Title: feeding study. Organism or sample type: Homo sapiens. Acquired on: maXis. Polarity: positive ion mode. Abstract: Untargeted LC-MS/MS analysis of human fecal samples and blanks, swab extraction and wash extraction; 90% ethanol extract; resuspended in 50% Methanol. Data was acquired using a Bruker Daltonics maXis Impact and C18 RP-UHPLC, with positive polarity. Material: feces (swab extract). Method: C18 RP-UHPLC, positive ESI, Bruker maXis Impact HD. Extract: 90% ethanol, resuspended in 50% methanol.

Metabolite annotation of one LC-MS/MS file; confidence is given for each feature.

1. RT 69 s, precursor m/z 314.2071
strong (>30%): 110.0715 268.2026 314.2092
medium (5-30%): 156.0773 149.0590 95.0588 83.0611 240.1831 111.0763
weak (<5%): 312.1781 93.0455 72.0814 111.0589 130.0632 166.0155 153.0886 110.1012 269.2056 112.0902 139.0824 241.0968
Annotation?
Composition C15H28N3O4+; not identified further.
Peak formulas, by exact mass: m/z 72.0814 C4H10N+; m/z 83.0611 C4H7N2+; m/z 93.0455 C5H5N2+; m/z 110.0715 C5H8N3+; m/z 149.0590 C9H9O2+; m/z 156.0773 C6H10N3O2+; m/z 268.2026 C14H26N3O2+; m/z 314.2092 C15H28N3O4+ (precursor)

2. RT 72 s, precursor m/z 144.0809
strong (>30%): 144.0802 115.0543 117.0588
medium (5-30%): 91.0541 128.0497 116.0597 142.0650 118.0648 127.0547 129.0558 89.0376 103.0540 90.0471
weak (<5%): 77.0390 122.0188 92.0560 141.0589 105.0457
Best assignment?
Composition C10H10N+; not identified further. Likely class: Indoles and derivatives.
Peak formulas, by exact mass: m/z 77.0390 C6H5+; m/z 89.0376 C7H5+; m/z 91.0541 C7H7+; m/z 103.0540 C8H7+; m/z 115.0543 C9H7+; m/z 127.0547 C10H7+; m/z 128.0497 C9H6N+; m/z 144.0802 C10H10N+ (precursor)

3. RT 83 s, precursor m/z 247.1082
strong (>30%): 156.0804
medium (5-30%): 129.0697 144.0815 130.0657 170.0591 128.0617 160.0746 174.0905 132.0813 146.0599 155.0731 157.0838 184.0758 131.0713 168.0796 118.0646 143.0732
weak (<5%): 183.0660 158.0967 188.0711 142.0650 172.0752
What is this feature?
Ion C13H15N2O3+, likely [M+H]+ of C13H14N2O3; structure open.
Structure candidates for C13H14N2O3 [M+H]+, most likely first: 0.38 O=C(O)C1Cc2c([nH]c3ccccc23)C(CO)N1; 0.04 3-(2-acetyl-1H-indol-3-yl)-2-aminopropanoic acid, CC(=O)c1[nH]c2ccccc2c1CC(N)C(=O)O; 0.03 3-(3-acetylindol-3-yl)-2-aminopropanoic acid, CC(=O)C1(CC(N)C(=O)O)C=Nc2ccccc21; 0.55 none of these
Peak formulas, by exact mass: m/z 118.0646 C8H8N+; m/z 129.0697 C10H9+; m/z 130.0657 C9H8N+; m/z 132.0813 C9H10N+; m/z 144.0815 C10H10N+; m/z 146.0599 C9H8NO+; m/z 156.0804 C11H10N+; m/z 160.0746 C10H10NO+; m/z 168.0796 C12H10N+; m/z 170.0591 C11H8NO+; m/z 174.0905 C11H12NO+; m/z 184.0758 C12H10NO+

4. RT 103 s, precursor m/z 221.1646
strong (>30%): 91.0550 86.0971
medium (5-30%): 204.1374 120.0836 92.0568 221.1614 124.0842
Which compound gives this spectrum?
Ion C13H21N2O+, likely [M+H]+ of C13H20N2O; structure open.
Structure candidates for C13H20N2O [M+H]+, most likely first: 0.22 N-(5-aminopentyl)-2-phenylacetamide, NCCCCCNC(=O)Cc1ccccc1 (in silico); 0.78 none of these
Peak formulas, by exact mass: m/z 86.0971 C5H12N+; m/z 91.0550 C7H7+; m/z 204.1374 C13H18NO+

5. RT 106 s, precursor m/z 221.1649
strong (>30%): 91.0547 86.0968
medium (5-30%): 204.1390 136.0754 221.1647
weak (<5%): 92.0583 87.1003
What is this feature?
Ion C13H21N2O+, likely [M+H]+ of C13H20N2O; structure open. Likely class: Benzene and substituted derivatives.
Structure candidates for C13H20N2O [M+H]+, most likely first: 0.22 N-(5-aminopentyl)-2-phenylacetamide, NCCCCCNC(=O)Cc1ccccc1 (in silico); 0.78 none of these
Peak formulas, by exact mass: m/z 86.0968 C5H12N+; m/z 91.0547 C7H7+; m/z 136.0754 C8H10NO+; m/z 204.1390 C13H18NO+; m/z 221.1647 C13H21N2O+ (precursor)

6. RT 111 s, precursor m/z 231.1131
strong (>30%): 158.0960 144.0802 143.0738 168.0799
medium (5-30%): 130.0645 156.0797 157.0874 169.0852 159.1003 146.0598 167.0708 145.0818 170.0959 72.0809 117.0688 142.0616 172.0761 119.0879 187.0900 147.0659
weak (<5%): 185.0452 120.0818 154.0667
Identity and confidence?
[M+H]+ of C13H14N2O2. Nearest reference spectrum Tetrahydroharman-3-carboxylic acid, CC1NC(C(=O)O)Cc2c1[nH]c1ccccc21; the fit is partial, so an isomer is as likely.
Peak formulas, by exact mass: m/z 117.0688 C9H9+; m/z 130.0645 C9H8N+; m/z 144.0802 C10H10N+; m/z 146.0598 C9H8NO+; m/z 156.0797 C11H10N+; m/z 158.0960 C11H12N+; m/z 168.0799 C12H10N+; m/z 170.0959 C12H12N+

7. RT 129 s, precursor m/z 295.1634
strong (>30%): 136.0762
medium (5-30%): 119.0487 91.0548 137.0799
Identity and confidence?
Level 3: C15H22N2O4 | [M+H]+ | H-Tyr-Leu-OH or isomer | CC(C)CC(NC(=O)C(N)Cc1ccc(O)cc1)C(=O)O Ambiguous: H-Tyr-Ile-OH (CCC(C)C(NC(=O)C(N)Cc1ccc(O)cc1)C(=O)O) fits too.
Peak formulas, by exact mass: m/z 91.0548 C7H7+; m/z 119.0487 C8H7O+; m/z 136.0762 C8H10NO+

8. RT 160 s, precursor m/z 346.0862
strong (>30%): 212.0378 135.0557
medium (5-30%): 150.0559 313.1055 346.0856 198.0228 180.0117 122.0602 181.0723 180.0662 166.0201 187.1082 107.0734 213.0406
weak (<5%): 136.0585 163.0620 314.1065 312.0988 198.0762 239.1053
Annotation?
Ion C16H16N3O4S+, likely [M+H]+ of C16H15N3O4S; structure open. Likely class: Benzimidazoles.
Structure candidates for C16H15N3O4S [M+H]+, most likely first: 0.19 COc1c(C(=O)O)cnc(CSc2nc3ccc(O)cc3[nH]2)c1C (in silico); 0.81 none of these
Peak formulas, by exact mass: m/z 122.0602 C7H8NO+; m/z 135.0557 C7H7N2O+; m/z 150.0559 C8H8NO2+; m/z 180.0117 C8H6NO2S+; m/z 180.0662 C9H10NO3+; m/z 198.0228 C8H8NO3S+; m/z 212.0378 C9H10NO3S+; m/z 346.0856 C16H16N3O4S+ (precursor)

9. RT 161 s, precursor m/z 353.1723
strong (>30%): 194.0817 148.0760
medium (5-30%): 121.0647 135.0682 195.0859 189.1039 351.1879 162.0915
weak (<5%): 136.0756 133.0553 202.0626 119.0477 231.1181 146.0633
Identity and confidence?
Ion C17H25N2O6+, likely [M+H]+ of C17H24N2O6; structure open. Likely class: Carboxylic acids and derivatives.
Structure candidates for C17H24N2O6 [M+H]+, most likely first: 0.17 CC(C)CC(NC(=O)C(Cc1ccc(O)cc1)NCC(=O)O)C(=O)O (in silico); 0.05 CC(C)CC(NC(=O)CNC(Cc1ccc(O)cc1)C(=O)O)C(=O)O (in silico); 0.78 none of these
Peak formulas, by exact mass: m/z 121.0647 C8H9O+; m/z 136.0756 C8H10NO+; m/z 148.0760 C9H10NO+; m/z 162.0915 C10H12NO+; m/z 194.0817 C10H12NO3+

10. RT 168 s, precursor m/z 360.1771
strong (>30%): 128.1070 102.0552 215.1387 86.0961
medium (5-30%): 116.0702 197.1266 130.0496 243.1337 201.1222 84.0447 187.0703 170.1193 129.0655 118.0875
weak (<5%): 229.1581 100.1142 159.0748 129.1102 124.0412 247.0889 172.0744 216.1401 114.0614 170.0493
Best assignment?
Ion C15H26N3O7+, likely [M+H]+ of C15H25N3O7; structure open.
Peak formulas, by exact mass: m/z 84.0447 C4H6NO+; m/z 86.0961 C5H12N+; m/z 102.0552 C4H8NO2+; m/z 116.0702 C5H10NO2+; m/z 118.0875 C5H12NO2+; m/z 128.1070 C7H14NO+; m/z 129.0655 C5H9N2O2+; m/z 130.0496 C5H8NO3+; m/z 187.0703 C7H11N2O4+; m/z 201.1222 C9H17N2O3+; m/z 215.1387 C10H19N2O3+; m/z 243.1337 C11H19N2O4+

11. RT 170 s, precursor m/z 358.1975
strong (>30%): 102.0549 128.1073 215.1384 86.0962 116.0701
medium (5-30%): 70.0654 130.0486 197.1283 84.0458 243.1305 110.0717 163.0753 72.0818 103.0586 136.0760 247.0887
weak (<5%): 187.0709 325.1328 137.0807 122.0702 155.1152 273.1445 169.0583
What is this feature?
Ion C16H28N3O6+, likely [M+H]+ of C16H27N3O6; structure open. Likely class: Carboxylic acids and derivatives.
Peak formulas, by exact mass: m/z 70.0654 C4H8N+; m/z 72.0818 C4H10N+; m/z 86.0962 C5H12N+; m/z 102.0549 C4H8NO2+; m/z 110.0717 C5H8N3+; m/z 116.0701 C5H10NO2+; m/z 122.0702 C6H8N3+; m/z 128.1073 C7H14NO+; m/z 130.0486 C5H8NO3+; m/z 136.0760 C8H10NO+; m/z 137.0807 C5H13O4+; m/z 163.0753 C10H11O2+; m/z 187.0709 C7H11N2O4+; m/z 197.1283 C10H17N2O2+; m/z 215.1384 C10H19N2O3+; m/z 273.1445 C12H21N2O5+

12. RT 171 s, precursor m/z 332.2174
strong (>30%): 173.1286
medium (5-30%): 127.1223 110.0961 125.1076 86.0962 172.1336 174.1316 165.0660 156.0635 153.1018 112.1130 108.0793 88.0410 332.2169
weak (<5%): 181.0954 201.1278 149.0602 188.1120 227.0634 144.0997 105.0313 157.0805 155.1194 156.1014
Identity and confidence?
Ion C15H30N3O5+, likely [M+H]+ of C15H29N3O5; structure open. Likely class: Carboxylic acids and derivatives.
Peak formulas, by exact mass: m/z 86.0962 C5H12N+; m/z 110.0961 C7H12N+; m/z 112.1130 C7H14N+; m/z 125.1076 C7H13N2+; m/z 127.1223 C7H15N2+; m/z 153.1018 C8H13N2O+; m/z 165.0660 C8H9N2O2+; m/z 172.1336 C9H18NO2+; m/z 173.1286 C8H17N2O2+; m/z 201.1278 C14H17O+; m/z 332.2169 C15H30N3O5+ (precursor)

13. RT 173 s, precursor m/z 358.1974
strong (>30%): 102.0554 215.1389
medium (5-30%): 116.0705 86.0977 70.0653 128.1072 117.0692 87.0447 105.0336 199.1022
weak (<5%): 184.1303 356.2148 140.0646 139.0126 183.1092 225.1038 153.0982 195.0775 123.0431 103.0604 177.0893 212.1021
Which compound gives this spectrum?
Ion C16H28N3O6+, likely [M+H]+ of C16H27N3O6; structure open.
Peak formulas, by exact mass: m/z 70.0653 C4H8N+; m/z 86.0977 C5H12N+; m/z 87.0447 C4H7O2+; m/z 102.0554 C4H8NO2+; m/z 105.0336 C7H5O+; m/z 116.0705 C5H10NO2+; m/z 117.0692 C9H9+; m/z 128.1072 C7H14NO+; m/z 139.0126 C5H3N2O3+; m/z 215.1389 C10H19N2O3+; m/z 225.1038 C14H13N2O+

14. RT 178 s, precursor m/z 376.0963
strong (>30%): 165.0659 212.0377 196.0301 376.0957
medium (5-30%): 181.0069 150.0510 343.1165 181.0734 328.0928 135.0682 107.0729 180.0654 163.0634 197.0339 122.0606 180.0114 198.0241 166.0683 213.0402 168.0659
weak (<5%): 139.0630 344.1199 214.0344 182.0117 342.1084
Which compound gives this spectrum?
Ion C17H18N3O5S+, likely [M+H]+ of C17H17N3O5S; structure open.
Peak formulas, by exact mass: m/z 122.0606 C7H8NO+; m/z 150.0510 C3H8N3O4+; m/z 165.0659 C8H9N2O2+; m/z 168.0659 C8H10NO3+; m/z 180.0114 C8H6NO2S+; m/z 180.0654 C9H10NO3+; m/z 181.0069 C7H5N2O2S+; m/z 212.0377 C9H10NO3S+; m/z 328.0928 C16H14N3O5+; m/z 376.0957 C17H18N3O5S+ (precursor)

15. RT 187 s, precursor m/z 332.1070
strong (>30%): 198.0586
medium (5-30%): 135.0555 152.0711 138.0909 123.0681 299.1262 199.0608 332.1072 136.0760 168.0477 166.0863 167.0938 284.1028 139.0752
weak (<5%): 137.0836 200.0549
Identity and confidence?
Ion C16H18N3O3S+, likely [M+H]+ of C16H17N3O3S; structure open. Likely class: Benzimidazoles.
Structure candidates for C16H17N3O3S [M+H]+, most likely first: 0.15 COc1c(CO)cnc(CSc2nc3ccc(O)cc3[nH]2)c1C (in silico); 0.08 COc1c(C)cnc(CSc2nc3ccc(O)cc3[nH]2)c1OC; 0.77 none of these
Peak formulas, by exact mass: m/z 135.0555 C7H7N2O+; m/z 136.0760 C8H10NO+; m/z 138.0909 C8H12NO+; m/z 139.0752 C8H11O2+; m/z 152.0711 C8H10NO2+; m/z 166.0863 C9H12NO2+; m/z 168.0477 C8H10NOS+; m/z 198.0586 C9H12NO2S+; m/z 284.1028 C15H14N3O3+; m/z 332.1072 C16H18N3O3S+ (precursor)

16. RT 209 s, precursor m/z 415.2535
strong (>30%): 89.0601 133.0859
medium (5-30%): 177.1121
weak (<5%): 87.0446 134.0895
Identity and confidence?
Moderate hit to Nonaethylene glycol, OCCOCCOCCOCCOCCOCCOCCOCCOCCO; C18H38O10 as [M+H]+. The formula is firmer than the structure.
Peak formulas, by exact mass: m/z 87.0446 C4H7O2+; m/z 89.0601 C4H9O2+; m/z 133.0859 C6H13O3+; m/z 177.1121 C8H17O4+

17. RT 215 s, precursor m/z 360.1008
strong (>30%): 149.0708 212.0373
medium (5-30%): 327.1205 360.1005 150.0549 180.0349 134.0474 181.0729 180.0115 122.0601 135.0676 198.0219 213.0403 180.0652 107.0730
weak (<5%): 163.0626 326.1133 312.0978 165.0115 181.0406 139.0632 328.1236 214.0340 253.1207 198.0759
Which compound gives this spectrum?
Putatively Omeprazole sulfide 5-carboxylic acid (C17H17N3O4S, [M+H]+): COc1ccc2[nH]c(SCc3ncc(C(=O)O)c(OC)c3C)nc2c1.
Peak formulas, by exact mass: m/z 122.0601 C7H8NO+; m/z 149.0708 C8H9N2O+ (piece *c1nc2cc(OC)ccc2[nH]1); m/z 150.0549 C8H8NO2+; m/z 165.0115 C7H5N2OS+; m/z 180.0652 C9H10NO3+ (piece *Cc1ncc(C(=O)O)c(OC)c1C); m/z 212.0373 C9H10NO3S+ (piece *SCc1ncc(C(=O)O)c(OC)c1C); m/z 312.0978 C16H14N3O4+; m/z 326.1133 C17H16N3O4+; m/z 360.1005 C17H18N3O4S+ (precursor)

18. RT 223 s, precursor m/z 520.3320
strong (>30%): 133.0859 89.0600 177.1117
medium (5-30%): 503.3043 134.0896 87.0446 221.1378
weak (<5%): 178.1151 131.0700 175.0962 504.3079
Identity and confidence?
C22H46O12, seen as [M+NH4]+. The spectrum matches undecaethylene glycol, C(COCCOCCOCCOCCOCCOCCO)OCCOCCOCCOCCO (MSI level 2).
Peak formulas, by exact mass: m/z 87.0446 C4H7O2+; m/z 89.0600 C4H9O2+ (piece *CCOCCO); m/z 131.0700 C6H11O3+; m/z 133.0859 C6H13O3+ (piece *CCOCCOCCO); m/z 175.0962 C8H15O4+; m/z 177.1117 C8H17O4+ (piece *CCOCCOCCOCCO); m/z 221.1378 C10H21O5+ (piece *CCOCCOCCOCCOCCO); m/z 503.3043 C22H47O12+

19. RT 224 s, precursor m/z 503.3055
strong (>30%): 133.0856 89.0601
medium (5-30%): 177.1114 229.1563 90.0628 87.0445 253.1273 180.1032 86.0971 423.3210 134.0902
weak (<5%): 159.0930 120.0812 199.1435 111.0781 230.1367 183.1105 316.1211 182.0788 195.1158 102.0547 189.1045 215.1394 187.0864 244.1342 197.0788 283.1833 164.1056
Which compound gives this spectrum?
Best structure, with high confidence: undecaethylene glycol, OCCOCCOCCOCCOCCOCCOCCOCCOCCOCCOCCO (C22H46O12, [M+H]+). Likely class: Organooxygen compounds.
Structure candidates for C22H46O12 [M+H]+, most likely first: 0.91 undecaethylene glycol, OCCOCCOCCOCCOCCOCCOCCOCCOCCOCCOCCO; 0.09 none of these
Peak formulas, by exact mass: m/z 87.0445 C4H7O2+; m/z 89.0601 C4H9O2+ (piece *CCOCCO); m/z 133.0856 C6H13O3+ (piece *CCOCCOCCO); m/z 177.1114 C8H17O4+ (piece *CCOCCOCCOCCO); m/z 253.1273 C10H21O7+

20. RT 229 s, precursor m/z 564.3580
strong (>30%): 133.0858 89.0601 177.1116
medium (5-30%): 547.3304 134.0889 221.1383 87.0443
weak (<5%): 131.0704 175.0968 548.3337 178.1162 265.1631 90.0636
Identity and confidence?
Putatively dodecaethylene glycol (C24H50O13, [M+NH4]+): C(COCCOCCOCCO)OCCOCCOCCOCCOCCOCCOCCOCCO. Class: Organic oxygen compounds / Organooxygen compounds.
Peak formulas, by exact mass: m/z 87.0443 C4H7O2+; m/z 89.0601 C4H9O2+ (piece *CCOCCO); m/z 131.0704 C6H11O3+; m/z 133.0858 C6H13O3+ (piece *CCOCCOCCO); m/z 175.0968 C8H15O4+; m/z 177.1116 C8H17O4+ (piece *CCOCCOCCOCCO); m/z 221.1383 C10H21O5+ (piece *CCOCCOCCOCCOCCO); m/z 265.1631 C12H25O6+ (piece *CCOCCOCCOCCOCCOCCO); m/z 547.3304 C24H51O13+
